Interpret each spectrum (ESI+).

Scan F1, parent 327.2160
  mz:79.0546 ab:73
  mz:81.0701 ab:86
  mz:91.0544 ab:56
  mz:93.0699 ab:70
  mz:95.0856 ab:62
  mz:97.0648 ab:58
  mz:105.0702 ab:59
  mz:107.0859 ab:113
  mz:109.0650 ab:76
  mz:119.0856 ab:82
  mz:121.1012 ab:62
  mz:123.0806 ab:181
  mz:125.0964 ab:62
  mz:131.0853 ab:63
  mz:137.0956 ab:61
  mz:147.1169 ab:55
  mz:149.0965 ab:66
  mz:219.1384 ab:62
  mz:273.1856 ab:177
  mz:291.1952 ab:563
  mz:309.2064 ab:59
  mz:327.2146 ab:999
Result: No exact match. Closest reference: FA 18:2;O3 ([M+H-H2O]+ 311.2217), shifted by +15.9949 (+O). That gives C18H31O5+. Reads as an extra oxygen (hydroxylated or oxidized form). Treat the relationship as a lead only. Retention 202 s.
Peak assignments: 327.2146 C18H31O5+ (precursor); 309.2064 C18H29O4+ (loss of H2O); 291.1952 C18H27O3+ (loss of 2 H2O); 273.1856 C18H25O2+ (loss of 3 H2O); 149.0965 C10H13O+ (loss of C8H18O4); 147.1169 C11H15+ (loss of C7H16O5); 137.0956 C9H13O+ (loss of C9H18O4); 131.0853 C10H11+ (loss of C8H20O5); 125.0964 C8H13O+; 123.0806 C8H11O+; 119.0856 C9H11+; 109.0650 C7H9O+; 107.0859 C8H11+; 105.0702 C8H9+; 97.0648 C6H9O+; 95.0856 C7H11+; 93.0699 C7H9+; 91.0544 C7H7+; 81.0701 C6H9+; 79.0546 C6H7+

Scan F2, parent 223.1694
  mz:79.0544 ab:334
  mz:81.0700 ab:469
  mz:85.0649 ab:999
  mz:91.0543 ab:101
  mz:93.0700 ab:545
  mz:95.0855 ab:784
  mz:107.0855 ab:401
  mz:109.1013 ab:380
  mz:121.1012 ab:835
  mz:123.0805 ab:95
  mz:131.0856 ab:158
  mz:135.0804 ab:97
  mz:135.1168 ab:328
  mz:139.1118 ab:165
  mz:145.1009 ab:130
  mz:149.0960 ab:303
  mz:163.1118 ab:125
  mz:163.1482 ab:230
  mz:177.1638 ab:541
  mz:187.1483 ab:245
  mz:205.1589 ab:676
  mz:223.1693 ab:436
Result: The ion is C14H23O2+. Estimated probability 1.00. Retention 199 s.
Peak assignments: 223.1693 C14H23O2+ (precursor); 205.1589 C14H21O+ (loss of H2O); 187.1483 C14H19+ (loss of 2 H2O); 177.1638 C13H21+ (loss of CH2O2); 163.1482 C12H19+ (loss of C2H4O2); 163.1118 C11H15O+ (loss of C3H8O); 149.0960 C10H13O+ (loss of C4H10O); 145.1009 C11H13+ (loss of C3H10O2); 139.1118 C9H15O+ (loss of C5H8O); 135.1168 C10H15+ (loss of C4H8O2); 135.0804 C9H11O+ (loss of C5H12O); 123.0805 C8H11O+ (loss of C6H12O); 109.1013 C8H13+ (loss of C6H10O2); 107.0855 C8H11+ (loss of C6H12O2); 95.0855 C7H11+ (loss of C7H12O2); 93.0700 C7H9+ (loss of C7H14O2); 91.0543 C7H7+ (loss of C7H16O2); 85.0649 C5H9O+ (loss of C9H14O); 81.0700 C6H9+ (loss of C8H14O2); 79.0544 C6H7+ (loss of C8H16O2)

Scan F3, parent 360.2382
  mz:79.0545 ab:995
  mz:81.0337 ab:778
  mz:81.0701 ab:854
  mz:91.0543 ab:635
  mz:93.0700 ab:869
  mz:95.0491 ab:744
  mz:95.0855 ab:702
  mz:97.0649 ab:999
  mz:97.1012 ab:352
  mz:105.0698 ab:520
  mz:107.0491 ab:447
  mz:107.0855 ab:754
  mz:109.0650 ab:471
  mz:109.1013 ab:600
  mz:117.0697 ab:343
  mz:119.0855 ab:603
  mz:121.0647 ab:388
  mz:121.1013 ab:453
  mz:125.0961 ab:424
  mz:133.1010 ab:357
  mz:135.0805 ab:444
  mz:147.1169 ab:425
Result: Ion C18H34NO6+, likely [M+NH4]+ of C18H30O6; structure open. Estimated probability 0.93. Retention 201 s.
Peak assignments: 147.1169 C11H15+; 135.0805 C9H11O+; 133.1010 C10H13+; 125.0961 C8H13O+; 121.0647 C8H9O+; 119.0855 C9H11+; 117.0697 C9H9+; 109.1013 C8H13+; 109.0650 C7H9O+; 107.0855 C8H11+; 107.0491 C7H7O+; 105.0698 C8H9+; 97.1012 C7H13+; 97.0649 C6H9O+; 95.0855 C7H11+; 95.0491 C6H7O+; 93.0700 C7H9+; 91.0543 C7H7+; 81.0701 C6H9+; 81.0337 C5H5O+; 79.0545 C6H7+

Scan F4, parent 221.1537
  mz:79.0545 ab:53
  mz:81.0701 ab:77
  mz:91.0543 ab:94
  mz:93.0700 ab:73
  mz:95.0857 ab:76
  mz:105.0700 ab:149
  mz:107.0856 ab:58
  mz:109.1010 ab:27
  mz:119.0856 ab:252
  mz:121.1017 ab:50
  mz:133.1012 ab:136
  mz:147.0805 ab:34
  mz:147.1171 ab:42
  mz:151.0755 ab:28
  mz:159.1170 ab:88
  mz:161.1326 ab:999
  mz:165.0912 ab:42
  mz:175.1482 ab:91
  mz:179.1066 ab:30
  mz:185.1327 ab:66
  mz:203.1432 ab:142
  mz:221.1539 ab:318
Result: The ion is C14H21O2+. Estimated probability 1.00. Retention 208 s.
Peak assignments: 221.1539 C14H21O2+ (precursor); 203.1432 C14H19O+ (loss of H2O); 185.1327 C14H17+ (loss of 2 H2O); 175.1482 C13H19+ (loss of CH2O2); 165.0912 C10H13O2+ (loss of C4H8); 161.1326 C12H17+ (loss of C2H4O2); 159.1170 C12H15+ (loss of C2H6O2); 147.1171 C11H15+ (loss of C3H6O2); 133.1012 C10H13+ (loss of C4H8O2); 119.0856 C9H11+ (loss of C5H10O2); 107.0856 C8H11+ (loss of C6H10O2); 105.0700 C8H9+ (loss of C6H12O2); 95.0857 C7H11+ (loss of C7H10O2); 93.0700 C7H9+ (loss of C7H12O2); 91.0543 C7H7+ (loss of C7H14O2); 81.0701 C6H9+ (loss of C8H12O2); 79.0545 C6H7+ (loss of C8H14O2)

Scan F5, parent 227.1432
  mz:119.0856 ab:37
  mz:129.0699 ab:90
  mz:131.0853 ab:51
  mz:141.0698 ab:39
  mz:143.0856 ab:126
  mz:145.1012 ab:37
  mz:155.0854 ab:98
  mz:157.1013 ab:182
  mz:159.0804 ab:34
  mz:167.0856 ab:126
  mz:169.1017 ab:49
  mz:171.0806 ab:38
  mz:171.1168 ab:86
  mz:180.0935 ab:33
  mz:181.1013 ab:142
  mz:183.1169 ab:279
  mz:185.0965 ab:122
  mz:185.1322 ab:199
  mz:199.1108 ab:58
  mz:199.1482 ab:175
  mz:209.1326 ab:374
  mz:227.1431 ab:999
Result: The ion is C16H19O+. Estimated probability 1.00. Retention 206 s.
Peak assignments: 227.1431 C16H19O+ (precursor); 209.1326 C16H17+ (loss of H2O); 199.1482 C15H19+ (loss of CO); 185.1322 C14H17+ (loss of C2H2O); 185.0965 C13H13O+ (loss of C3H6); 183.1169 C14H15+ (loss of C2H4O); 181.1013 C14H13+ (loss of C2H6O); 171.1168 C13H15+ (loss of C3H4O); 171.0806 C12H11O+ (loss of C4H8); 169.1017 C13H13+ (loss of C3H6O); 167.0856 C13H11+ (loss of C3H8O); 159.0804 C11H11O+ (loss of C5H8); 157.1013 C12H13+ (loss of C4H6O); 155.0854 C12H11+ (loss of C4H8O); 145.1012 C11H13+ (loss of C5H6O); 143.0856 C11H11+ (loss of C5H8O); 141.0698 C11H9+ (loss of C5H10O); 131.0853 C10H11+ (loss of C6H8O); 129.0699 C10H9+ (loss of C6H10O); 119.0856 C9H11+ (loss of C7H8O)

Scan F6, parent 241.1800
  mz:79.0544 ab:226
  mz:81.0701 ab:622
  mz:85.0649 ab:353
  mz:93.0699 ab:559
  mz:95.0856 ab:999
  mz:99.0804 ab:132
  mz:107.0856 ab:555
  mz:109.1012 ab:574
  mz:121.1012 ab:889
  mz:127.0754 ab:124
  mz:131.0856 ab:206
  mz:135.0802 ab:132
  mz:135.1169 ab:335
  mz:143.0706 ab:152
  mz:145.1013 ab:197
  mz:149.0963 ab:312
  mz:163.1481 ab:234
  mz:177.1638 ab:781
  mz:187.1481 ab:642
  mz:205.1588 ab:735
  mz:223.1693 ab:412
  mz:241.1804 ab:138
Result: Ion C14H25O3+, likely [M+H]+ of C14H24O3; structure open. Estimated probability 0.92. Retention 198 s.
Peak assignments: 241.1804 C14H25O3+ (precursor); 223.1693 C14H23O2+ (loss of H2O); 205.1588 C14H21O+ (loss of 2 H2O); 187.1481 C14H19+ (loss of 3 H2O); 177.1638 C13H21+ (loss of CH2O2 + H2O); 163.1481 C12H19+ (loss of C2H6O3); 145.1013 C11H13+ (loss of C3H12O3); 143.0706 C7H11O3+ (loss of C7H14); 135.1169 C10H15+ (loss of C4H10O3); 131.0856 C10H11+ (loss of C4H14O3); 127.0754 C7H11O2+ (loss of C7H14O); 109.1012 C8H13+ (loss of C6H12O3); 107.0856 C8H11+ (loss of C6H14O3); 99.0804 C6H11O+ (loss of C8H14O2); 95.0856 C7H11+ (loss of C7H14O3); 93.0699 C7H9+ (loss of C7H16O3); 85.0649 C5H9O+ (loss of C9H16O2); 81.0701 C6H9+ (loss of C8H16O3); 79.0544 C6H7+ (loss of C8H18O3)

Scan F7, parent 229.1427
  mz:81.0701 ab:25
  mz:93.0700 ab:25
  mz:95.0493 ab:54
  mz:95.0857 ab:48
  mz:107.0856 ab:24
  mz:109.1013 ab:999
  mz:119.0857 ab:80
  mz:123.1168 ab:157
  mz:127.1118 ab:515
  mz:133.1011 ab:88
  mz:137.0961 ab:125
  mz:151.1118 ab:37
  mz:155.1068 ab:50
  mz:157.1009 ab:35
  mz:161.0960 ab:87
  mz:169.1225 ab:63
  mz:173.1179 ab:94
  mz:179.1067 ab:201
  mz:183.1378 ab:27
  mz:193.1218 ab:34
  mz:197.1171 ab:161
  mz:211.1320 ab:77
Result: Ion C12H21O4+, likely [M+H]+ of C12H20O4; structure open. Likely class: Keto acids and derivatives. Estimated probability 0.98. Retention 202 s.
Peak assignments: 211.1320 C12H19O3+ (loss of H2O); 197.1171 C11H17O3+ (loss of CH4O); 179.1067 C11H15O2+ (loss of CH6O2); 173.1179 C9H17O3+ (loss of C3H4O); 169.1225 C10H17O2+ (loss of C2H4O2); 161.0960 C11H13O+ (loss of CH8O3); 155.1068 C9H15O2+ (loss of C3H6O2); 137.0961 C9H13O+ (loss of C3H8O3); 133.1011 C10H13+ (loss of C2H8O4); 127.1118 C8H15O+ (loss of C4H6O3); 123.1168 C9H15+ (loss of C3H6O4); 119.0857 C9H11+ (loss of C3H10O4); 109.1013 C8H13+ (loss of C4H8O4); 95.0857 C7H11+ (loss of C5H10O4); 95.0493 C6H7O+ (loss of C6H14O3)

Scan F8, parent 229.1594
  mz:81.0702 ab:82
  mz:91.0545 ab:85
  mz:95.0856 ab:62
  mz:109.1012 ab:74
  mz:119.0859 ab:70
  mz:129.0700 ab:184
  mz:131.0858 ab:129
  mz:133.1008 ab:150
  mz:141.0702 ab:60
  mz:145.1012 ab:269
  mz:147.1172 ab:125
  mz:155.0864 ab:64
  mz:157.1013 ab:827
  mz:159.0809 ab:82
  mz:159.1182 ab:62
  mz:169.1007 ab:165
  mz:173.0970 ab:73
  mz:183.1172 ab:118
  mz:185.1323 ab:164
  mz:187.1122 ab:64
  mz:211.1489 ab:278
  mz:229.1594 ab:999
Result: The ion is C16H21O+. Estimated probability 1.00. Retention 205 s.
Peak assignments: 229.1594 C16H21O+ (precursor); 211.1489 C16H19+ (loss of H2O); 187.1122 C13H15O+ (loss of C3H6); 185.1323 C14H17+ (loss of C2H4O); 183.1172 C14H15+ (loss of C2H6O); 173.0970 C12H13O+ (loss of C4H8); 169.1007 C13H13+ (loss of C3H8O); 159.0809 C11H11O+ (loss of C5H10); 157.1013 C12H13+ (loss of C4H8O); 155.0864 C12H11+ (loss of C4H10O); 147.1172 C11H15+ (loss of C5H6O); 145.1012 C11H13+ (loss of C5H8O); 141.0702 C11H9+ (loss of C5H12O); 133.1008 C10H13+ (loss of C6H8O); 131.0858 C10H11+ (loss of C6H10O); 129.0700 C10H9+ (loss of C6H12O); 119.0859 C9H11+ (loss of C7H10O); 109.1012 C8H13+ (loss of C8H8O); 95.0856 C7H11+ (loss of C9H10O); 91.0545 C7H7+ (loss of C9H14O); 81.0702 C6H9+ (loss of C10H12O)

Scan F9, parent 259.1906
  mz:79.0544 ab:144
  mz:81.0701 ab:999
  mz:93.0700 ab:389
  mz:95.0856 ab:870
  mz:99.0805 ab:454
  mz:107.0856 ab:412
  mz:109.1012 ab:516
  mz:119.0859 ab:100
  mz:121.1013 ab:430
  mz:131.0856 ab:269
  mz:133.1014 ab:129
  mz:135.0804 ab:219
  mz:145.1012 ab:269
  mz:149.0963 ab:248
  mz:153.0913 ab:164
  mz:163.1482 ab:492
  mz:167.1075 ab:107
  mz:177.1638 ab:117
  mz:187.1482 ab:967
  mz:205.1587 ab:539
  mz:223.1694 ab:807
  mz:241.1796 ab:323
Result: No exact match. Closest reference: 8-hydroxy-8-(3-octyloxiran-2-yl)octanoic acid, CCCCCCCCC1OC1C(O)CCCCCCC(=O)O ([M+H]+ 315.2530), shifted by -56.0626 (-C4H8). Ion C14H27O4+, neutral C14H26O4. The link is tentative. Retention 193 s.
Peak assignments: 223.1694 C14H23O2+ (loss of 2 H2O); 205.1587 C14H21O+ (loss of 3 H2O); 187.1482 C14H19+ (loss of H8O4); 177.1638 C13H21+ (loss of CH6O4); 131.0856 C10H11+ (loss of C4H16O4); 119.0859 C9H11+ (loss of C5H16O4); 109.1012 C8H13+ (loss of C6H14O4); 107.0856 C8H11+ (loss of C6H16O4); 99.0805 C6H11O+ (loss of C8H16O3); 95.0856 C7H11+ (loss of C7H16O4); 93.0700 C7H9+ (loss of C7H18O4); 81.0701 C6H9+ (loss of C8H18O4); 79.0544 C6H7+ (loss of C8H20O4)

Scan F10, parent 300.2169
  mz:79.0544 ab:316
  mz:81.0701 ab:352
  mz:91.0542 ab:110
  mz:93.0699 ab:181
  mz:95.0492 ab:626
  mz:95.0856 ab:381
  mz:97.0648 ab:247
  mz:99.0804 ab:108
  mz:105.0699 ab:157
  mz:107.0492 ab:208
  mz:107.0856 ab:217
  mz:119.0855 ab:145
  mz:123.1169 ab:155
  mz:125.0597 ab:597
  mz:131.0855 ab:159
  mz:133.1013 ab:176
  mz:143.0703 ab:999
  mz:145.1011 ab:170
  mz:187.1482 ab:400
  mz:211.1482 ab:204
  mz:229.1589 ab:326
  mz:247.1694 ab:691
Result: Ion C16H30NO4+, likely [M+NH4]+ of C16H26O4; structure open. Estimated probability 0.99. Retention 218 s.
Peak assignments: 247.1694 C16H23O2+ (loss of 2 H2O + NH3); 229.1589 C16H21O+ (loss of H9NO3); 211.1482 C16H19+ (loss of H11NO4); 187.1482 C14H19+ (loss of C2H11NO4); 145.1011 C11H13+ (loss of C5H17NO4); 143.0703 C7H11O3+ (loss of C9H19NO); 133.1013 C10H13+ (loss of C6H17NO4); 131.0855 C10H11+ (loss of C6H19NO4); 125.0597 C7H9O2+ (loss of C9H21NO2); 123.1169 C9H15+ (loss of C7H15NO4); 119.0855 C9H11+ (loss of C7H19NO4); 107.0856 C8H11+ (loss of C8H19NO4); 107.0492 C7H7O+ (loss of C9H23NO3); 105.0699 C8H9+ (loss of C8H21NO4); 99.0804 C6H11O+; 97.0648 C6H9O+; 95.0856 C7H11+; 95.0492 C6H7O+; 93.0699 C7H9+; 91.0542 C7H7+; 81.0701 C6H9+; 79.0544 C6H7+

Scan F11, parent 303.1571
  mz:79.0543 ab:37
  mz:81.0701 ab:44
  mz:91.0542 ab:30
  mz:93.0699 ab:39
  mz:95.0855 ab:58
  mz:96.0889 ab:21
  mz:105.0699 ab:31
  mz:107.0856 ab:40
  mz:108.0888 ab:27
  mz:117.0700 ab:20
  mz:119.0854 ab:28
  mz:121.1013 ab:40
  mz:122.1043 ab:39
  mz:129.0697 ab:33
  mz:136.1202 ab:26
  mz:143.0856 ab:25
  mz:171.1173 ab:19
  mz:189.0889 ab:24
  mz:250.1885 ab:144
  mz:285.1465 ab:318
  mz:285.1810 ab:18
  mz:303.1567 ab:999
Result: Ion C16H24NaO4+, likely [M+Na]+ of C16H24O4; structure open. Estimated probability 0.98. Retention 214 s.
Peak assignments: 303.1567 C16H24NaO4+ (precursor); 285.1465 C16H22NaO3+ (loss of H2O); 189.0889 C10H14NaO2+ (loss of C6H10O2); 171.1173 C13H15+ (loss of C3H9NaO4); 143.0856 C11H11+ (loss of C5H13NaO4); 129.0697 C10H9+ (loss of C6H15NaO4); 119.0854 C9H11+ (loss of C7H13NaO4); 117.0700 C9H9+ (loss of C7H15NaO4); 107.0856 C8H11+ (loss of C8H13NaO4); 105.0699 C8H9+ (loss of C8H15NaO4); 95.0855 C7H11+; 93.0699 C7H9+; 91.0542 C7H7+; 81.0701 C6H9+; 79.0543 C6H7+

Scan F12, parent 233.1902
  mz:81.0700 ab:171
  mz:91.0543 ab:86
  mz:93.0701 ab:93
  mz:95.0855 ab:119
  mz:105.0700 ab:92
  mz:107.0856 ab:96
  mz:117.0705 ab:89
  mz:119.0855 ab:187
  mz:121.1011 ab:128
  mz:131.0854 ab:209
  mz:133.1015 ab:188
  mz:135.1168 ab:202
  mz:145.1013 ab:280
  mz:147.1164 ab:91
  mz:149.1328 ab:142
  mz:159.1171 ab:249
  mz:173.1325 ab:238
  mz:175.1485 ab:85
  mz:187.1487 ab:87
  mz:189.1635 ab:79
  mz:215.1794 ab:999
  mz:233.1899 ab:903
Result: The ion is C16H25O+. Estimated probability 1.00. Retention 219 s.
Peak assignments: 233.1899 C16H25O+ (precursor); 215.1794 C16H23+ (loss of H2O); 189.1635 C14H21+ (loss of C2H4O); 187.1487 C14H19+ (loss of C2H6O); 175.1485 C13H19+ (loss of C3H6O); 173.1325 C13H17+ (loss of C3H8O); 159.1171 C12H15+ (loss of C4H10O); 149.1328 C11H17+ (loss of C5H8O); 147.1164 C11H15+ (loss of C5H10O); 145.1013 C11H13+ (loss of C5H12O); 135.1168 C10H15+ (loss of C6H10O); 133.1015 C10H13+ (loss of C6H12O); 131.0854 C10H11+ (loss of C6H14O); 119.0855 C9H11+ (loss of C7H14O); 117.0705 C9H9+ (loss of C7H16O); 107.0856 C8H11+ (loss of C8H14O); 105.0700 C8H9+ (loss of C8H16O); 95.0855 C7H11+ (loss of C9H14O); 93.0701 C7H9+ (loss of C9H16O); 91.0543 C7H7+ (loss of C9H18O); 81.0700 C6H9+ (loss of C10H16O)

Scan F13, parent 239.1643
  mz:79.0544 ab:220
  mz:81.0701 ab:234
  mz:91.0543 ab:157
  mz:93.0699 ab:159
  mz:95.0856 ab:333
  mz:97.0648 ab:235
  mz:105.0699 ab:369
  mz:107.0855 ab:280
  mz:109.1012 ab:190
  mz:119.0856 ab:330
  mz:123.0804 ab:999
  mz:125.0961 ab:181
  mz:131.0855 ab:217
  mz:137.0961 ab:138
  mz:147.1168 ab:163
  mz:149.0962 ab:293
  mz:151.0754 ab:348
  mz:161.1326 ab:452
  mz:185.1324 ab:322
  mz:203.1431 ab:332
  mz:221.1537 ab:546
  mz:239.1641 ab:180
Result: The ion is C14H23O3+. Estimated probability 0.99. Retention 203 s.
Peak assignments: 239.1641 C14H23O3+ (precursor); 221.1537 C14H21O2+ (loss of H2O); 203.1431 C14H19O+ (loss of 2 H2O); 185.1324 C14H17+ (loss of 3 H2O); 161.1326 C12H17+ (loss of C2H6O3); 151.0754 C9H11O2+ (loss of C5H12O); 149.0962 C10H13O+ (loss of C4H10O2); 147.1168 C11H15+ (loss of C3H8O3); 137.0961 C9H13O+ (loss of C5H10O2); 131.0855 C10H11+ (loss of C4H12O3); 125.0961 C8H13O+ (loss of C6H10O2); 123.0804 C8H11O+ (loss of C6H12O2); 119.0856 C9H11+ (loss of C5H12O3); 109.1012 C8H13+ (loss of C6H10O3); 107.0855 C8H11+ (loss of C6H12O3); 105.0699 C8H9+ (loss of C6H14O3); 97.0648 C6H9O+ (loss of C8H14O2); 95.0856 C7H11+ (loss of C7H12O3); 93.0699 C7H9+ (loss of C7H14O3); 91.0543 C7H7+ (loss of C7H16O3); 81.0701 C6H9+ (loss of C8H14O3); 79.0544 C6H7+ (loss of C8H16O3)

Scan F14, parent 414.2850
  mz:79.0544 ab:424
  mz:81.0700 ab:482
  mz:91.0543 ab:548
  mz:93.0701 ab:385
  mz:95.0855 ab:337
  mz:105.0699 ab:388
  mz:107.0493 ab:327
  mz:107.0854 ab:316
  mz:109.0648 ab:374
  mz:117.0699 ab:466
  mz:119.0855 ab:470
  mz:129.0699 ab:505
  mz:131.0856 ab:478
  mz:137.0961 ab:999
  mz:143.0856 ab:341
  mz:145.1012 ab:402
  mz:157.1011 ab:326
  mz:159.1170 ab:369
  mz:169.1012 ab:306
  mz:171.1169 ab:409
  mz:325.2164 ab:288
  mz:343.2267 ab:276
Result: Ion C22H40NO6+, likely [M+NH4]+ of C22H36O6; structure open. Estimated probability 0.94. Retention 209 s.
Peak assignments: 343.2267 C22H31O3+ (loss of H9NO3); 325.2164 C22H29O2+ (loss of H11NO4); 171.1169 C13H15+; 169.1012 C13H13+; 159.1170 C12H15+; 157.1011 C12H13+; 145.1012 C11H13+; 143.0856 C11H11+; 137.0961 C9H13O+; 131.0856 C10H11+; 129.0699 C10H9+; 119.0855 C9H11+; 117.0699 C9H9+; 109.0648 C7H9O+; 107.0854 C8H11+; 107.0493 C7H7O+; 105.0699 C8H9+; 95.0855 C7H11+; 93.0701 C7H9+; 91.0543 C7H7+; 81.0700 C6H9+; 79.0544 C6H7+

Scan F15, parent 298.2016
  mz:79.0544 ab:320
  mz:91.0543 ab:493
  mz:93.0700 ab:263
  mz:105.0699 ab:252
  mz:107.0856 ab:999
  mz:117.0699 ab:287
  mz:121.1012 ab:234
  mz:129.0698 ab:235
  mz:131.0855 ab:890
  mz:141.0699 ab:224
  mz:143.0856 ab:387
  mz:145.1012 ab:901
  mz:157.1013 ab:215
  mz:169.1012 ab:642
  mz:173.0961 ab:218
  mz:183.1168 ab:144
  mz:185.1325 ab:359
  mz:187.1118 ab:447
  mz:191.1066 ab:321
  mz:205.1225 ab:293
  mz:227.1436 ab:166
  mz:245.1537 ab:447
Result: Ion C16H28NO4+, likely [M+NH4]+ of C16H24O4; structure open. Estimated probability 0.94. Retention 206 s.
Possible structures for C16H24O4 [M+NH4]+ (probability): CCC(=O)C=CC1CCC(O)C1CC=CCCC(=O)O 0.28; none of these 0.72
Peak assignments: 245.1537 C16H21O2+ (loss of 2 H2O + NH3); 227.1436 C16H19O+ (loss of H9NO3); 205.1225 C13H17O2+ (loss of C3H11NO2); 187.1118 C13H15O+ (loss of C3H13NO3); 185.1325 C14H17+ (loss of C2H11NO4); 183.1168 C14H15+ (loss of C2H13NO4); 169.1012 C13H13+ (loss of C3H15NO4); 157.1013 C12H13+ (loss of C4H15NO4); 145.1012 C11H13+ (loss of C5H15NO4); 143.0856 C11H11+ (loss of C5H17NO4); 141.0699 C11H9+ (loss of C5H19NO4); 131.0855 C10H11+ (loss of C6H17NO4); 129.0698 C10H9+ (loss of C6H19NO4); 117.0699 C9H9+ (loss of C7H19NO4); 107.0856 C8H11+ (loss of C8H17NO4); 105.0699 C8H9+ (loss of C8H19NO4); 93.0700 C7H9+; 91.0543 C7H7+; 79.0544 C6H7+

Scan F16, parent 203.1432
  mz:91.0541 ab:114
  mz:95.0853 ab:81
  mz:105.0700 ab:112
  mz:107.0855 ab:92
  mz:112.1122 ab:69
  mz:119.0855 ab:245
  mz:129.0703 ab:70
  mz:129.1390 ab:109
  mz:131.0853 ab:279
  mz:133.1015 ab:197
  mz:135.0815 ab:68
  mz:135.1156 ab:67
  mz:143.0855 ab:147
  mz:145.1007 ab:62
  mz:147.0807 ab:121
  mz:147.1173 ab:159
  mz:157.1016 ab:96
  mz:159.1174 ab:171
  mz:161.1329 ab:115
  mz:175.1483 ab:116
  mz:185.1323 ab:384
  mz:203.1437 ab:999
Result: The ion is C14H19O+. Estimated probability 1.00. Possibly an in-source product of F13. Retention 203 s.
Peak assignments: 203.1437 C14H19O+ (precursor); 185.1323 C14H17+ (loss of H2O); 175.1483 C13H19+ (loss of CO); 161.1329 C12H17+ (loss of C2H2O); 159.1174 C12H15+ (loss of C2H4O); 157.1016 C12H13+ (loss of C2H6O); 147.1173 C11H15+ (loss of C3H4O); 147.0807 C10H11O+ (loss of C4H8); 145.1007 C11H13+ (loss of C3H6O); 143.0855 C11H11+ (loss of C3H8O); 135.0815 C9H11O+ (loss of C5H8); 133.1015 C10H13+ (loss of C4H6O); 131.0853 C10H11+ (loss of C4H8O); 129.0703 C10H9+ (loss of C4H10O); 119.0855 C9H11+ (loss of C5H8O); 107.0855 C8H11+ (loss of C6H8O); 105.0700 C8H9+ (loss of C6H10O); 95.0853 C7H11+ (loss of C7H8O); 91.0541 C7H7+ (loss of C7H12O)

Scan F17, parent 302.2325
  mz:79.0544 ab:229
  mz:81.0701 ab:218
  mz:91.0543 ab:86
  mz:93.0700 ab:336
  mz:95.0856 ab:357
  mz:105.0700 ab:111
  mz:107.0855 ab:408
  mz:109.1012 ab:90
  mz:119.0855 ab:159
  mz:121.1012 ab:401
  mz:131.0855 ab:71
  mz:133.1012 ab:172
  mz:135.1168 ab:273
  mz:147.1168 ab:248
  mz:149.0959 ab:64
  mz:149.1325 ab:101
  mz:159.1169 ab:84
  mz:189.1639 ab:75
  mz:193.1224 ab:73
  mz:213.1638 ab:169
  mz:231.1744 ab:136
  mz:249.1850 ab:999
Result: Ion C16H32NO4+, likely [M+NH4]+ of C16H28O4; structure open. Estimated probability 0.95. Retention 213 s.
Peak assignments: 249.1850 C16H25O2+ (loss of 2 H2O + NH3); 231.1744 C16H23O+ (loss of H9NO3); 213.1638 C16H21+ (loss of H11NO4); 189.1639 C14H21+ (loss of C2H11NO4); 159.1169 C12H15+ (loss of C4H17NO4); 149.1325 C11H17+ (loss of C5H15NO4); 149.0959 C10H13O+ (loss of C6H19NO3); 147.1168 C11H15+ (loss of C5H17NO4); 135.1168 C10H15+ (loss of C6H17NO4); 133.1012 C10H13+ (loss of C6H19NO4); 131.0855 C10H11+ (loss of C6H21NO4); 119.0855 C9H11+ (loss of C7H21NO4); 109.1012 C8H13+ (loss of C8H19NO4); 107.0855 C8H11+ (loss of C8H21NO4); 105.0700 C8H9+ (loss of C8H23NO4); 95.0856 C7H11+; 93.0700 C7H9+; 91.0543 C7H7+; 81.0701 C6H9+; 79.0544 C6H7+

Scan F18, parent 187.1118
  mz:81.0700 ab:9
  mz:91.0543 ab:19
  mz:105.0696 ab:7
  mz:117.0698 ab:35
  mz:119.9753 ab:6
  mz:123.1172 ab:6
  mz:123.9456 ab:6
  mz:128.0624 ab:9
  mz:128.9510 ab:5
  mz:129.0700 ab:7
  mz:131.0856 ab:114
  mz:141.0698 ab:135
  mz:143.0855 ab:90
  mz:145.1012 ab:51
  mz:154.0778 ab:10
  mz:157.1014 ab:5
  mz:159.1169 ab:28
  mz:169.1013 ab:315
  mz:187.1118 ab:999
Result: The ion is C13H15O+. Estimated probability 0.99. Retention 207 s.
Peak assignments: 187.1118 C13H15O+ (precursor); 169.1013 C13H13+ (loss of H2O); 159.1169 C12H15+ (loss of CO); 145.1012 C11H13+ (loss of C2H2O); 143.0855 C11H11+ (loss of C2H4O); 141.0698 C11H9+ (loss of C2H6O); 131.0856 C10H11+ (loss of C3H4O); 117.0698 C9H9+ (loss of C4H6O); 91.0543 C7H7+ (loss of C6H8O)

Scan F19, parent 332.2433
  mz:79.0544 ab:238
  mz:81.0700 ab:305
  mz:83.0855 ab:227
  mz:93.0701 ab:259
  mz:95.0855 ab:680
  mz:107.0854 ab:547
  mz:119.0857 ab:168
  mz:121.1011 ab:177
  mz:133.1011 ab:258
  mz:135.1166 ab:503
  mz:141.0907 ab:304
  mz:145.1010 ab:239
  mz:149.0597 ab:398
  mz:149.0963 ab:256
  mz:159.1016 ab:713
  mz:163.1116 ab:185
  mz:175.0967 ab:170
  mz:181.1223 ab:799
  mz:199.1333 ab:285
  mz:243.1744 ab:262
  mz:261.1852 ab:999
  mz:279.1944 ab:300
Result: The ion is C17H34NO5+. Estimated probability 1.00. Retention 199 s.
Peak assignments: 279.1944 C17H27O3+ (loss of 2 H2O + NH3); 261.1852 C17H25O2+ (loss of H9NO3); 243.1744 C17H23O+ (loss of H11NO4); 199.1333 C11H19O3+ (loss of C6H15NO2); 181.1223 C11H17O2+ (loss of C6H17NO3); 175.0967 C8H15O4+ (loss of C9H19NO); 163.1116 C11H15O+ (loss of C6H19NO4); 159.1016 C8H15O3+ (loss of C9H19NO2); 149.0963 C10H13O+ (loss of C7H21NO4); 149.0597 C9H9O2+ (loss of C8H25NO3); 145.1010 C11H13+ (loss of C6H21NO5); 141.0907 C8H13O2+ (loss of C9H21NO3); 135.1166 C10H15+ (loss of C7H19NO5); 133.1011 C10H13+ (loss of C7H21NO5); 119.0857 C9H11+; 107.0854 C8H11+; 95.0855 C7H11+; 93.0701 C7H9+; 83.0855 C6H11+; 81.0700 C6H9+; 79.0544 C6H7+

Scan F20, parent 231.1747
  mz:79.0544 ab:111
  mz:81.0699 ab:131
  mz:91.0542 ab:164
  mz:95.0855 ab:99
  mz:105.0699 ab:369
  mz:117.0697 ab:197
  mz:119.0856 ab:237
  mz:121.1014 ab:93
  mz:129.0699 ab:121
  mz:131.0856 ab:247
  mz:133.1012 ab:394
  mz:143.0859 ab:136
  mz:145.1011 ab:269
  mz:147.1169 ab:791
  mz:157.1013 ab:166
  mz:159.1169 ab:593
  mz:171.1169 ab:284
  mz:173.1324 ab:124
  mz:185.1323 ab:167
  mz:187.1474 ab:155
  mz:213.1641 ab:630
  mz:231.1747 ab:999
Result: The ion is C16H23O+. Estimated probability 1.00. Retention 214 s.
Peak assignments: 231.1747 C16H23O+ (precursor); 213.1641 C16H21+ (loss of H2O); 187.1474 C14H19+ (loss of C2H4O); 185.1323 C14H17+ (loss of C2H6O); 173.1324 C13H17+ (loss of C3H6O); 171.1169 C13H15+ (loss of C3H8O); 159.1169 C12H15+ (loss of C4H8O); 157.1013 C12H13+ (loss of C4H10O); 147.1169 C11H15+ (loss of C5H8O); 145.1011 C11H13+ (loss of C5H10O); 143.0859 C11H11+ (loss of C5H12O); 133.1012 C10H13+ (loss of C6H10O); 131.0856 C10H11+ (loss of C6H12O); 129.0699 C10H9+ (loss of C6H14O); 119.0856 C9H11+ (loss of C7H12O); 117.0697 C9H9+ (loss of C7H14O); 105.0699 C8H9+ (loss of C8H14O); 95.0855 C7H11+ (loss of C9H12O); 91.0542 C7H7+ (loss of C9H16O); 81.0699 C6H9+ (loss of C10H14O); 79.0544 C6H7+ (loss of C10H16O)

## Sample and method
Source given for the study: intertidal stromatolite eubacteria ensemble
Acquired on: Q Exactive
Preparation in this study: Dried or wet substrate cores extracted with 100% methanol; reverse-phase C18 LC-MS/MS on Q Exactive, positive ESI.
This injection: extract: methanol (100%); method: C18 reverse phase, positive ESI, Q Exactive; setting: Middle of pool; material: stromatolite substrate core; core depth: 0-1cm; time: day 2
Dataset: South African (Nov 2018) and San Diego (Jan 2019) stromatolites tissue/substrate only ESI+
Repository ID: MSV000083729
